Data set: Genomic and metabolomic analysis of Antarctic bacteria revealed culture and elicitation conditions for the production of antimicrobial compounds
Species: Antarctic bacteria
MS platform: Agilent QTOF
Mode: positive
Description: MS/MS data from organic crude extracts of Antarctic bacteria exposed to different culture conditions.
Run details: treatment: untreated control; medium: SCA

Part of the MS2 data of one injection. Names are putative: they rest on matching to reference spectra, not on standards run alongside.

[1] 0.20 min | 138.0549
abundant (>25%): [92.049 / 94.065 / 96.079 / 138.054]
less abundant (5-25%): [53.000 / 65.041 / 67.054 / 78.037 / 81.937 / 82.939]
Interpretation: Fragments: 94.065 C6H8N+, 92.049 C6H6N+, 67.054 C5H7+. Composition C7H8NO2+; not identified further. Confidence 1.00.

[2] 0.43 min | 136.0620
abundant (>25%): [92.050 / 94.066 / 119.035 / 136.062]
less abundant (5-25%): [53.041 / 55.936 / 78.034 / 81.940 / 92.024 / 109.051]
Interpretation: Peaks explained: 119.035 C5H3N4+, 109.051 C4H5N4+, 92.024 C4H2N3+. Composition C5H6N5+; not identified further. Confidence 0.99.

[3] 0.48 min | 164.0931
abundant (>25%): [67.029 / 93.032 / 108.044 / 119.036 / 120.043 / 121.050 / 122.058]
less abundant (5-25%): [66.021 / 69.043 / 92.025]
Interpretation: Main product ions: 121.050 C5H5N4+, 119.036 C5H3N4+, 92.025 C4H2N3+, 69.043 C3H5N2+, 67.029 C3H3N2+. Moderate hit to 6-dimethylaminopurine, CN(C)c1ncnc2[nH]cnc12; C7H9N5 as [M+H]+. The formula is firmer than the structure.

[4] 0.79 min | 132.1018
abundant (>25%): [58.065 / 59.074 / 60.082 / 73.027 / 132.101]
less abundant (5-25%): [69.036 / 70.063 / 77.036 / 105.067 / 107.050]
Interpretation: Assigned ions: 73.027 C3H5O2+, 70.063 C4H8N+, 60.082 C3H10N+, 58.065 C3H8N+. Composition C6H14NO2+; not identified further. Confidence 1.00.
Structure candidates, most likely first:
0.18 (2-hydroxy-3-oxopropyl)-trimethylazanium, C[N+](C)(C)CC(O)C=O as [M]+
0.14 Beta-alanine betaine, C[N+](C)(C)CCC(=O)[O-] as [M+H]+
0.68 none of these

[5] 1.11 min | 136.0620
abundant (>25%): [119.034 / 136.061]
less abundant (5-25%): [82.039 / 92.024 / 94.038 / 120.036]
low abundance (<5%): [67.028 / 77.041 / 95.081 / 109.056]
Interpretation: Neutral losses: H3N (ammonia) to 119.034. [M+H]+ of Adenine (C5H5N5); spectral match. Nc1ncnc2[nH]cnc12 Isomers are not excluded.

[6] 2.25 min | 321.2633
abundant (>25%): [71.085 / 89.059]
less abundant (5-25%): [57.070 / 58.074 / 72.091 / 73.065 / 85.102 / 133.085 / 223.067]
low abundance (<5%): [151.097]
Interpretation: Assigned ions: 85.102 C6H13+, 71.085 C5H11+, 57.070 C4H9+. Likely formula C17H36O5 ([M+H]+, ion C17H37O5+). Confidence 0.96.
Structure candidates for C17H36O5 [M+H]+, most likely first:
0.30 2-[2-[2-(2-nonoxyethoxy)ethoxy]ethoxy]ethanol, CCCCCCCCCOCCOCCOCCOCCO
0.04 2-[2-[2-[2-(7-methyloctoxy)ethoxy]ethoxy]ethoxy]ethanol, CC(C)CCCCCCOCCOCCOCCOCCO
0.66 none of these

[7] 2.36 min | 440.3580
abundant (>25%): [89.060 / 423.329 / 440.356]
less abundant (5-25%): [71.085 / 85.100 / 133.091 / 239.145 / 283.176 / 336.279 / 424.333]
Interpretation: Fragments: 423.329 C22H47O7+, 89.060 C4H9O2+. Likely formula C22H46O7 ([M+NH4]+, ion C22H50NO7+). Confidence 0.94.
Structure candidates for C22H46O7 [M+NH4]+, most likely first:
0.42 CCCCCCCCCCOCCOCCOCCOCCOCCOCCO
0.05 CCCCCCCCC(C)OCCOCCOCCOCCOCCOCCO (in silico)
0.05 CCCCCC(CCC)COCCOCCOCCOCCOCCOCCO
0.48 none of these

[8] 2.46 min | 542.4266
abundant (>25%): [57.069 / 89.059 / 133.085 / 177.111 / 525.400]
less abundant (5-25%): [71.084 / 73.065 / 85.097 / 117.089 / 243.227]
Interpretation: Fragment formulas: 177.111 C8H17O4+, 133.085 C6H13O3+, 89.059 C4H9O2+, 57.069 C4H9+. Likely formula C27H56O9 ([M+NH4]+, ion C27H60NO9+). Likely class: Organooxygen compounds. Confidence 0.97.
Structure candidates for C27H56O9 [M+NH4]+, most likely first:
0.49 CCCCCCCCCCCOCCOCCOCCOCCOCCOCCOCCOCCO
0.51 none of these

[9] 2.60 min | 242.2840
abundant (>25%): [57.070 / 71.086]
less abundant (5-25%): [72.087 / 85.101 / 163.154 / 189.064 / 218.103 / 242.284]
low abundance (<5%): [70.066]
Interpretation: Peaks explained: 85.101 C6H13+, 71.086 C5H11+, 57.070 C4H9+. Composition C16H36N+; not identified further. Confidence 1.00.

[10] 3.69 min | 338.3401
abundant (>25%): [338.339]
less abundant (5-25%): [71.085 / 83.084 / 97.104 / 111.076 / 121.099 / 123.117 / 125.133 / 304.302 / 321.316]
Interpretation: Fragment formulas: 321.316 C22H41O+, 125.133 C9H17+, 123.117 C9H15+, 83.084 C6H11+. Composition C22H44NO+; not identified further. Confidence 0.98.

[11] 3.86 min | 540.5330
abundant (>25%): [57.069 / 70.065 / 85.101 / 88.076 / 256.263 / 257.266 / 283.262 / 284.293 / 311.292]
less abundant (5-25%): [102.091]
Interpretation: Fragments: 311.292 C20H39O2+, 284.293 C18H38NO+, 256.263 C16H34NO+. Composition C34H70NO3+; not identified further. Confidence 0.99.
